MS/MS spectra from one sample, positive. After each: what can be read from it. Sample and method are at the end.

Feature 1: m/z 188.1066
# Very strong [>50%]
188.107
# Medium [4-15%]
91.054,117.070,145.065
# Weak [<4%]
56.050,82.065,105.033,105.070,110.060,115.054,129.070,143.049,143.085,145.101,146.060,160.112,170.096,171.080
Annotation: Composition C12H14NO+; not identified further. Retention time: 240 s.
Peaks: 56.050 = C3H6N+; 82.065 = C5H8N+; 91.054 = C7H7+ (loss of C5H7NO); 105.033 = C7H5O+ (loss of C5H9N); 105.070 = C8H9+ (loss of C4H5NO); 110.060 = C6H8NO+ (loss of C6H6); 115.054 = C9H7+ (loss of C3H7NO); 117.070 = C9H9+ (loss of C3H5NO); 143.049 = C10H7O+ (loss of C2H7N); 143.085 = C11H11+ (loss of CH3NO); 145.065 = C10H9O+ (loss of C2H5N); 145.101 = C11H13+ (loss of HNCO); 146.060 = C9H8NO+ (loss of C3H6); 160.112 = C11H14N+ (loss of CO); 170.096 = C12H12N+ (loss of H2O); 171.080 = C12H11O+ (loss of NH3); 188.107 = C12H14NO+ precursor

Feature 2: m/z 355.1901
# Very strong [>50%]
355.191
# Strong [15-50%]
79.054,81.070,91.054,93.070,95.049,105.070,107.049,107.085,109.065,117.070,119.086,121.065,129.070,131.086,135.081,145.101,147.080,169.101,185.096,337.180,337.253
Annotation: Composition C22H27O4+; not identified further. Retention time: 244 s.
Peaks: 79.054 = C6H7+; 81.070 = C6H9+; 91.054 = C7H7+; 93.070 = C7H9+; 95.049 = C6H7O+; 105.070 = C8H9+; 107.049 = C7H7O+; 107.085 = C8H11+; 109.065 = C7H9O+; 117.070 = C9H9+; 119.086 = C9H11+; 121.065 = C8H9O+; 129.070 = C10H9+; 131.086 = C10H11+; 135.081 = C9H11O+; 145.101 = C11H13+; 147.080 = C10H11O+; 169.101 = C13H13+; 185.096 = C13H13O+; 337.180 = C22H25O3+ (loss of H2O); 355.191 = C22H27O4+ precursor

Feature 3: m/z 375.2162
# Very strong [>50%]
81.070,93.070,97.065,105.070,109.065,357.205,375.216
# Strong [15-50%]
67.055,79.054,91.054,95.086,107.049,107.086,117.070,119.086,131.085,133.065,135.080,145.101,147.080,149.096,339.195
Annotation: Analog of Bufarenogin (CC12CCC(O)CC1CCC1C2C(=O)C(O)C2(C)C(c3ccc(=O)oc3)CCC12O); mass difference -42.0106, -C2H2O. Ion C22H31O5+, neutral C22H30O5. The link is tentative. Retention time: 245 s.
Peaks: 67.055 = C5H7+; 79.054 = C6H7+; 81.070 = C6H9+; 91.054 = C7H7+; 93.070 = C7H9+; 95.086 = C7H11+; 105.070 = C8H9+; 107.049 = C7H7O+; 107.086 = C8H11+; 109.065 = C7H9O+; 117.070 = C9H9+; 119.086 = C9H11+; 131.085 = C10H11+; 133.065 = C9H9O+; 135.080 = C9H11O+; 145.101 = C11H13+; 147.080 = C10H11O+; 149.096 = C10H13O+; 357.205 = C22H29O4+ (loss of H2O); 375.216 = C22H31O5+ precursor

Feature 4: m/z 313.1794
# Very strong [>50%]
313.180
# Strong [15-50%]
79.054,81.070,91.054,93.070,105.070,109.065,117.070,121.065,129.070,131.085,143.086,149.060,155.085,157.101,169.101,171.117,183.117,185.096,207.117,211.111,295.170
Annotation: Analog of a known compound (CCCCC=CC=CC1=C(C=CCCCCC(=O)O)CCC1=O); mass difference -4.0313, -H4. That gives C20H24O3 ([M+H]+). The link is tentative. Retention time: 245 s.
Peaks: 79.054 = C6H7+; 81.070 = C6H9+; 91.054 = C7H7+; 93.070 = C7H9+; 105.070 = C8H9+; 117.070 = C9H9+; 121.065 = C8H9O+; 129.070 = C10H9+; 131.085 = C10H11+; 143.086 = C11H11+; 155.085 = C12H11+; 157.101 = C12H13+; 169.101 = C13H13+; 171.117 = C13H15+; 183.117 = C14H15+; 185.096 = C13H13O+; 211.111 = C15H15O+; 295.170 = C20H23O2+ (loss of H2O); 313.180 = C20H25O3+ precursor

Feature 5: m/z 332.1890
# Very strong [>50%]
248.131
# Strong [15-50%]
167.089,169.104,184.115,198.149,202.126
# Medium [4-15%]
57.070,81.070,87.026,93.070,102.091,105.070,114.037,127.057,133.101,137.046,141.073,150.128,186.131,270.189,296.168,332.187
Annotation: C16H30NO4S+; most likely C16H29NO4S as [M+H]+. No structure assigned. Retention time: 245 s.
Peaks: 57.070 = C4H9+; 81.070 = C6H9+; 87.026 = C4H7S+; 93.070 = C7H9+; 102.091 = C5H12NO+; 105.070 = C8H9+; 114.037 = C5H8NS+; 127.057 = C7H11S+; 133.101 = C10H13+; 141.073 = C8H13S+; 150.128 = C10H16N+; 167.089 = C10H15S+; 169.104 = C10H17S+; 184.115 = C10H18NS+; 186.131 = C10H20NS+; 198.149 = C11H20NO2+; 202.126 = C10H20NOS+; 248.131 = C11H22NO3S+ (loss of C5H8O); 270.189 = C15H28NOS+ (loss of CH2O3); 296.168 = C16H26NO2S+ (loss of 2 H2O); 332.187 = C16H30NO4S+ precursor

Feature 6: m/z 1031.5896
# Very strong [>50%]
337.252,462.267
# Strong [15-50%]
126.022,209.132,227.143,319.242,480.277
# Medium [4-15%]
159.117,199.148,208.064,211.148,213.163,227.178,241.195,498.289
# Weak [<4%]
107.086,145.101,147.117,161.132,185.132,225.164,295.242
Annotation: Composition C52H91N2O14S2+; not identified further. Class: Steroids and steroid derivatives. Retention time: 249 s.
Peaks: 126.022 = C2H8NO3S+; 159.117 = C12H15+; 199.148 = C15H19+; 208.064 = C7H14NO4S+; 211.148 = C16H19+; 213.163 = C16H21+; 227.143 = C16H19O+; 241.195 = C18H25+; 462.267 = C26H40NO4S+; 480.277 = C26H42NO5S+; 498.289 = C26H44NO6S+
Possible structures for C26H45NO7S [2M+H]+ (probability): taurohyocholic acid, CC(CCC(=O)NCCS(=O)(=O)O)C1CCC2C3C(O)C(O)C4CC(O)CCC4(C)C3CCC12C, p=30%; none of these, p=70%

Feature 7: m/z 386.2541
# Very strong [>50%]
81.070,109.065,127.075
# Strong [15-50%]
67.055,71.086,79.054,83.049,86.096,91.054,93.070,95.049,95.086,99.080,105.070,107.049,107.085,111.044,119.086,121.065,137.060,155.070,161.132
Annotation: Composition C20H36NO6+; not identified further. Retention time: 249 s.
Peaks: 67.055 = C5H7+; 71.086 = C5H11+; 79.054 = C6H7+; 81.070 = C6H9+; 83.049 = C5H7O+; 91.054 = C7H7+; 93.070 = C7H9+; 95.049 = C6H7O+; 95.086 = C7H11+; 99.080 = C6H11O+; 105.070 = C8H9+; 107.049 = C7H7O+; 107.085 = C8H11+; 109.065 = C7H9O+; 111.044 = C6H7O2+; 119.086 = C9H11+; 121.065 = C8H9O+; 127.075 = C7H11O2+; 137.060 = C8H9O2+; 155.070 = C8H11O3+; 161.132 = C12H17+

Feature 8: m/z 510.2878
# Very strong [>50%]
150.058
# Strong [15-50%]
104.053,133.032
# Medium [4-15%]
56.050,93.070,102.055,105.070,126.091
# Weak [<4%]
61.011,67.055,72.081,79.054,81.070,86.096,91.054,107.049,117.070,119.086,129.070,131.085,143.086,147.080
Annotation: Ion C27H44NO6S+; neutral C27H43NO6S, RDBE 7; structure open. Retention time: 255 s.
Peaks: 56.050 = C3H6N+; 93.070 = C7H9+; 102.055 = C4H8NO2+; 104.053 = C4H10NS+; 105.070 = C8H9+; 126.091 = C7H12NO+; 133.032 = C5H9O2S+; 150.058 = C5H12NO2S+

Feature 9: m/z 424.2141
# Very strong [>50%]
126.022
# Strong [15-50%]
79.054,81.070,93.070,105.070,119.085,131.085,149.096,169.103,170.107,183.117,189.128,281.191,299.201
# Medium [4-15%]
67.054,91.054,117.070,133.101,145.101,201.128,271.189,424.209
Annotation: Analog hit: FA 20:5 amide of taurine | [M+H]+ | delta +13.9793 | +O -H2. Formula C22H33NO5S, [M+H]+. The link is tentative. Retention time: 256 s.
Peaks: 79.054 = C6H7+; 81.070 = C6H9+; 91.054 = C7H7+; 93.070 = C7H9+; 105.070 = C8H9+; 117.070 = C9H9+; 119.085 = C9H11+; 126.022 = C2H8NO3S+; 131.085 = C10H11+; 133.101 = C10H13+; 145.101 = C11H13+; 149.096 = C10H13O+; 183.117 = C14H15+; 189.128 = C13H17O+; 201.128 = C14H17O+; 281.191 = C20H25O+; 299.201 = C20H27O2+

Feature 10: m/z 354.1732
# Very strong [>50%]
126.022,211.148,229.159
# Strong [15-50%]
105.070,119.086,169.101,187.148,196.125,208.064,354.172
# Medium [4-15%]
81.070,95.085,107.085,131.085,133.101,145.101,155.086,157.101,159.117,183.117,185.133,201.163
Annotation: Best formula C18H27NO4S as [M+H]+; not identified further. Retention time: 258 s.
Peaks: 81.070 = C6H9+; 95.085 = C7H11+; 105.070 = C8H9+; 107.085 = C8H11+; 119.086 = C9H11+; 126.022 = C2H8NO3S+; 131.085 = C10H11+; 133.101 = C10H13+; 145.101 = C11H13+; 155.086 = C12H11+; 157.101 = C12H13+; 159.117 = C12H15+; 169.101 = C13H13+; 183.117 = C14H15+; 185.133 = C14H17+; 187.148 = C14H19+; 196.125 = C15H16+•; 201.163 = C15H21+; 208.064 = C7H14NO4S+; 211.148 = C16H19+; 229.159 = C16H21O+; 354.172 = C18H28NO4S+ precursor

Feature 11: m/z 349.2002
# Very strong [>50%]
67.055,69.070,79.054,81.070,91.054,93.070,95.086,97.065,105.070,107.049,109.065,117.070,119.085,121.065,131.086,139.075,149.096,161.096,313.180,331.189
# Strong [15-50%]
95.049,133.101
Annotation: Unknown. Retention time: 261 s.

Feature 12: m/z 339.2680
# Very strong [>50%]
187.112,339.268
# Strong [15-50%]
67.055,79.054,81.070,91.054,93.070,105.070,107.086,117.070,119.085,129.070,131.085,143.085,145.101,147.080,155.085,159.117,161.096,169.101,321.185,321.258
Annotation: Ion formula probably C24H35O+. Retention time: 262 s.
Peaks: 67.055 = C5H7+; 79.054 = C6H7+; 81.070 = C6H9+; 91.054 = C7H7+; 93.070 = C7H9+; 105.070 = C8H9+; 107.086 = C8H11+; 117.070 = C9H9+; 119.085 = C9H11+; 129.070 = C10H9+; 131.085 = C10H11+; 143.085 = C11H11+; 145.101 = C11H13+; 147.080 = C10H11O+; 155.085 = C12H11+; 159.117 = C12H15+; 161.096 = C11H13O+; 169.101 = C13H13+; 187.112 = C13H15O+; 321.258 = C24H33+ (loss of H2O); 339.268 = C24H35O+ precursor

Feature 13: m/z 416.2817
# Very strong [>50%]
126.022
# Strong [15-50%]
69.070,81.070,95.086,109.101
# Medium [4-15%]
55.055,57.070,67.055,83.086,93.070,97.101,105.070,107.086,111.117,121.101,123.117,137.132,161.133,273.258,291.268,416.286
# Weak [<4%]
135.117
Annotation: Composition C22H42NO4S+; not identified further. Retention time: 263 s.
Peaks: 55.055 = C4H7+; 57.070 = C4H9+; 67.055 = C5H7+; 69.070 = C5H9+; 81.070 = C6H9+; 83.086 = C6H11+; 93.070 = C7H9+; 95.086 = C7H11+; 97.101 = C7H13+; 105.070 = C8H9+; 107.086 = C8H11+; 109.101 = C8H13+; 111.117 = C8H15+; 121.101 = C9H13+; 123.117 = C9H15+; 126.022 = C2H8NO3S+; 137.132 = C10H17+; 161.133 = C12H17+; 273.258 = C20H33+; 291.268 = C20H35O+; 416.286 = C22H42NO4S+ precursor

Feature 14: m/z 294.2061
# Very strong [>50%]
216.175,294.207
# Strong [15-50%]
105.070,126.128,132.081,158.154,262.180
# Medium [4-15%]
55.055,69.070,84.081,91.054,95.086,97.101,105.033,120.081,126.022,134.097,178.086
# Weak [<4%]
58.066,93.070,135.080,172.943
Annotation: Composition C17H28NO3+; not identified further. Retention time: 266 s.
Peaks: 55.055 = C4H7+; 58.066 = C3H8N+; 69.070 = C5H9+; 84.081 = C5H10N+; 91.054 = C7H7+; 93.070 = C7H9+; 95.086 = C7H11+; 97.101 = C7H13+; 105.033 = C7H5O+; 105.070 = C8H9+; 120.081 = C8H10N+; 126.128 = C8H16N+; 132.081 = C9H10N+; 134.097 = C9H12N+; 135.080 = C9H11O+; 158.154 = C9H20NO+; 178.086 = C10H12NO2+; 216.175 = C15H22N+ (loss of C2H6O3); 262.180 = C16H24NO2+ (loss of CH4O); 294.207 = C17H28NO3+ precursor

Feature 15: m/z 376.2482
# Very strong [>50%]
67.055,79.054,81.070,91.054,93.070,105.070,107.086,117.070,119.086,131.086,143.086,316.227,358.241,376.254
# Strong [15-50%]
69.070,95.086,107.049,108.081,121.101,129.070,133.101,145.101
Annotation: Composition C22H34NO4+; not identified further. Retention time: 269 s.
Peaks: 67.055 = C5H7+; 69.070 = C5H9+; 79.054 = C6H7+; 81.070 = C6H9+; 91.054 = C7H7+; 93.070 = C7H9+; 95.086 = C7H11+; 105.070 = C8H9+; 107.049 = C7H7O+; 107.086 = C8H11+; 108.081 = C7H10N+; 117.070 = C9H9+; 119.086 = C9H11+; 121.101 = C9H13+; 129.070 = C10H9+; 131.086 = C10H11+; 133.101 = C10H13+; 143.086 = C11H11+; 145.101 = C11H13+; 316.227 = C20H30NO2+ (loss of C2H4O2)

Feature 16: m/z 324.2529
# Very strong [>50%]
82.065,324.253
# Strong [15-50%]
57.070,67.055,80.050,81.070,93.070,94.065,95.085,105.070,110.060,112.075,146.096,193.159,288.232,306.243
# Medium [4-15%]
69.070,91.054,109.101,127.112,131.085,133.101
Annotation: Composition C19H34NO3+; not identified further. Retention time: 269 s.
Peaks: 57.070 = C4H9+; 67.055 = C5H7+; 69.070 = C5H9+; 80.050 = C5H6N+; 81.070 = C6H9+; 82.065 = C5H8N+; 91.054 = C7H7+; 93.070 = C7H9+; 94.065 = C6H8N+; 95.085 = C7H11+; 105.070 = C8H9+; 109.101 = C8H13+; 110.060 = C6H8NO+; 112.075 = C6H10NO+; 127.112 = C8H15O+; 131.085 = C10H11+; 133.101 = C10H13+; 146.096 = C10H12N+; 193.159 = C13H21O+; 288.232 = C19H30NO+ (loss of 2 H2O); 306.243 = C19H32NO2+ (loss of H2O); 324.253 = C19H34NO3+ precursor

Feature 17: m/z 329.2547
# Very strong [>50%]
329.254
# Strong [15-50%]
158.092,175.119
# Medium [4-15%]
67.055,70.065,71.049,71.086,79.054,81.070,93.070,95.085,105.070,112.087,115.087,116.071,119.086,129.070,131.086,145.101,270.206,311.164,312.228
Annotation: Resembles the [M+H]+ spectrum of Arg-C11:0 (CCCCCCCCCCC(=O)NC(CCCNC(=N)N)C(=O)O, m/z 343.2704); the precursor differs by -CH2. Likely C16H32N4O3, observed as [M+H]+. Likely change: one CH2 fewer (demethylated form or lower homolog). The scaffold is a hypothesis. Retention time: 270 s.
Peaks: 67.055 = C5H7+; 70.065 = C4H8N+; 71.049 = C4H7O+; 79.054 = C6H7+; 81.070 = C6H9+; 93.070 = C7H9+; 95.085 = C7H11+; 105.070 = C8H9+; 112.087 = C5H10N3+; 115.087 = C5H11N2O+; 116.071 = C5H10NO2+; 119.086 = C9H11+; 129.070 = C10H9+; 131.086 = C10H11+; 145.101 = C11H13+; 158.092 = C6H12N3O2+; 175.119 = C6H15N4O2+; 270.206 = C15H28NO3+ (loss of CH5N3); 312.228 = C16H30N3O3+ (loss of NH3); 329.254 = C16H33N4O3+ precursor

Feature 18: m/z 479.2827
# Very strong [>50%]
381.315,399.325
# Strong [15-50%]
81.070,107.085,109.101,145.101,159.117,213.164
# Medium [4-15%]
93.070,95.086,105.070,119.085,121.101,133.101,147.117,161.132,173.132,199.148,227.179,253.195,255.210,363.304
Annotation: Composition C27H43O5S+; not identified further. Class: Steroids and steroid derivatives. Retention time: 276 s.
Peaks: 81.070 = C6H9+; 93.070 = C7H9+; 95.086 = C7H11+; 105.070 = C8H9+; 107.085 = C8H11+; 109.101 = C8H13+; 119.085 = C9H11+; 121.101 = C9H13+; 133.101 = C10H13+; 145.101 = C11H13+; 147.117 = C11H15+; 159.117 = C12H15+; 161.132 = C12H17+; 173.132 = C13H17+; 199.148 = C15H19+; 213.164 = C16H21+; 227.179 = C17H23+; 253.195 = C19H25+; 255.210 = C19H27+; 381.315 = C27H41O+ (loss of H2O4S); 399.325 = C27H43O2+ (loss of SO3)

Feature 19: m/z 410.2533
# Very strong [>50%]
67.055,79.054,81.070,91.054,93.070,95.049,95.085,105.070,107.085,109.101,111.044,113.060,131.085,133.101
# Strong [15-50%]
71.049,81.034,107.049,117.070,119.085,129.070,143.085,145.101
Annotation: Composition C22H36NO6+; not identified further. Retention time: 280 s.
Peaks: 67.055 = C5H7+; 71.049 = C4H7O+; 79.054 = C6H7+; 81.034 = C5H5O+; 81.070 = C6H9+; 91.054 = C7H7+; 93.070 = C7H9+; 95.049 = C6H7O+; 95.085 = C7H11+; 105.070 = C8H9+; 107.049 = C7H7O+; 107.085 = C8H11+; 109.101 = C8H13+; 111.044 = C6H7O2+; 113.060 = C6H9O2+; 117.070 = C9H9+; 119.085 = C9H11+; 129.070 = C10H9+; 131.085 = C10H11+; 133.101 = C10H13+; 143.085 = C11H11+; 145.101 = C11H13+

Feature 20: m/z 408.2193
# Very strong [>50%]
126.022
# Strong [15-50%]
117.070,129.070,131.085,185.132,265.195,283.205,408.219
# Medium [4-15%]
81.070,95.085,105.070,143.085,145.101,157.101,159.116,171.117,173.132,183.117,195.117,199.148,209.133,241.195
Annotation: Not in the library, but it fragments like FA 20:5 amide of taurine offset by -2.0157 = -H2. Likely C22H33NO4S, observed as [M+H]+. Most simply two fewer hydrogens (one more ring or double bond), position undetermined. The scaffold is a hypothesis. Retention time: 280 s.
Peaks: 81.070 = C6H9+; 95.085 = C7H11+; 105.070 = C8H9+; 117.070 = C9H9+; 126.022 = C2H8NO3S+; 129.070 = C10H9+; 131.085 = C10H11+; 143.085 = C11H11+; 145.101 = C11H13+; 157.101 = C12H13+; 159.116 = C12H15+; 171.117 = C13H15+; 173.132 = C13H17+; 183.117 = C14H15+; 185.132 = C14H17+; 195.117 = C15H15+; 199.148 = C15H19+; 209.133 = C16H17+; 241.195 = C18H25+; 265.195 = C20H25+; 283.205 = C20H27O+; 408.219 = C22H34NO4S+ precursor

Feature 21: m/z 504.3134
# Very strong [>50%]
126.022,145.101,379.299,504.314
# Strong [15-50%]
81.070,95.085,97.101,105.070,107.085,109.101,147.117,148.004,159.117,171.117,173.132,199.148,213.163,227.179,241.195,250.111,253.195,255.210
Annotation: The ion is best explained as C29H46NO4S+. Retention time: 280 s.
Peaks: 81.070 = C6H9+; 95.085 = C7H11+; 97.101 = C7H13+; 105.070 = C8H9+; 107.085 = C8H11+; 109.101 = C8H13+; 126.022 = C2H8NO3S+; 145.101 = C11H13+; 147.117 = C11H15+; 159.117 = C12H15+; 171.117 = C13H15+; 173.132 = C13H17+; 199.148 = C15H19+; 213.163 = C16H21+; 227.179 = C17H23+; 241.195 = C18H25+; 250.111 = C10H20NO4S+; 253.195 = C19H25+; 255.210 = C19H27+; 379.299 = C27H39O+; 504.314 = C29H46NO4S+ precursor

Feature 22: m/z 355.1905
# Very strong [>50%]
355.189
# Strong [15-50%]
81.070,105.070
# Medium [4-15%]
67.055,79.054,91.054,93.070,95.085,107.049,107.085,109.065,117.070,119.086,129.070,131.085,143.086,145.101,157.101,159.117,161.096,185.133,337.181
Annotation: Composition C22H27O4+; not identified further. Retention time: 286 s.
Peaks: 67.055 = C5H7+; 79.054 = C6H7+; 81.070 = C6H9+; 91.054 = C7H7+; 93.070 = C7H9+; 95.085 = C7H11+; 105.070 = C8H9+; 107.049 = C7H7O+; 107.085 = C8H11+; 109.065 = C7H9O+; 117.070 = C9H9+; 119.086 = C9H11+; 129.070 = C10H9+; 131.085 = C10H11+; 143.086 = C11H11+; 145.101 = C11H13+; 157.101 = C12H13+; 159.117 = C12H15+; 161.096 = C11H13O+; 185.133 = C14H17+; 337.181 = C22H25O3+ (loss of H2O); 355.189 = C22H27O4+ precursor

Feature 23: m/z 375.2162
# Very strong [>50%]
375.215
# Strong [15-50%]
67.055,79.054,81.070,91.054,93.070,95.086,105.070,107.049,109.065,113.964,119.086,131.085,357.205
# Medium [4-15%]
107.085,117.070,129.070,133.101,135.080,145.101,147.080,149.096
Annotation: Composition C22H31O5+; not identified further. Retention time: 290 s.
Peaks: 67.055 = C5H7+; 79.054 = C6H7+; 81.070 = C6H9+; 91.054 = C7H7+; 93.070 = C7H9+; 95.086 = C7H11+; 105.070 = C8H9+; 107.049 = C7H7O+; 107.085 = C8H11+; 109.065 = C7H9O+; 117.070 = C9H9+; 119.086 = C9H11+; 129.070 = C10H9+; 131.085 = C10H11+; 133.101 = C10H13+; 135.080 = C9H11O+; 145.101 = C11H13+; 147.080 = C10H11O+; 149.096 = C10H13O+; 357.205 = C22H29O4+ (loss of H2O); 375.215 = C22H31O5+ precursor

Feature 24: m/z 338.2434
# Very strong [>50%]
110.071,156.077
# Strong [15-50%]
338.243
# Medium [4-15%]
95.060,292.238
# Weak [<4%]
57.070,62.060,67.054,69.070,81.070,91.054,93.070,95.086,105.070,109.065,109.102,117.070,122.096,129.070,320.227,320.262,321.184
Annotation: Level 2: C18H31N3O3 | [M+H]+ | CCCCCCCCCCCC(=O)NC(Cc1c[nH]cn1)C(=O)O Alternative with the same formula: His-C12:0. Retention time: 291 s.
Peaks: 57.070 = C4H9+; 67.054 = C5H7+; 81.070 = C6H9+; 95.060 = C5H7N2+; 95.086 = C7H11+; 109.102 = C8H13+; 110.071 = C5H8N3+; 156.077 = C6H10N3O2+; 292.238 = C17H30N3O+ (loss of CH2O2); 338.243 = C18H32N3O3+ precursor

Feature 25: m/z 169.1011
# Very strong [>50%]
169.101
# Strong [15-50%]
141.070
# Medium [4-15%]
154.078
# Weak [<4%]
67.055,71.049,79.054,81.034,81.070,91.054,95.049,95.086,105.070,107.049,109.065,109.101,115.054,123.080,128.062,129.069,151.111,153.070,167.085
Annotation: Composition C13H13+; not identified further. Retention time: 292 s.
Peaks: 67.055 = C5H7+; 79.054 = C6H7+ (loss of C7H6); 81.070 = C6H9+ (loss of C7H4); 91.054 = C7H7+ (loss of C6H6); 105.070 = C8H9+ (loss of C5H4); 141.070 = C11H9+ (loss of C2H4); 154.078 = C12H10+•; 169.101 = C13H13+ precursor

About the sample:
Source given for the study: environmental samples
Mass spectrometer: Q Exactive
Study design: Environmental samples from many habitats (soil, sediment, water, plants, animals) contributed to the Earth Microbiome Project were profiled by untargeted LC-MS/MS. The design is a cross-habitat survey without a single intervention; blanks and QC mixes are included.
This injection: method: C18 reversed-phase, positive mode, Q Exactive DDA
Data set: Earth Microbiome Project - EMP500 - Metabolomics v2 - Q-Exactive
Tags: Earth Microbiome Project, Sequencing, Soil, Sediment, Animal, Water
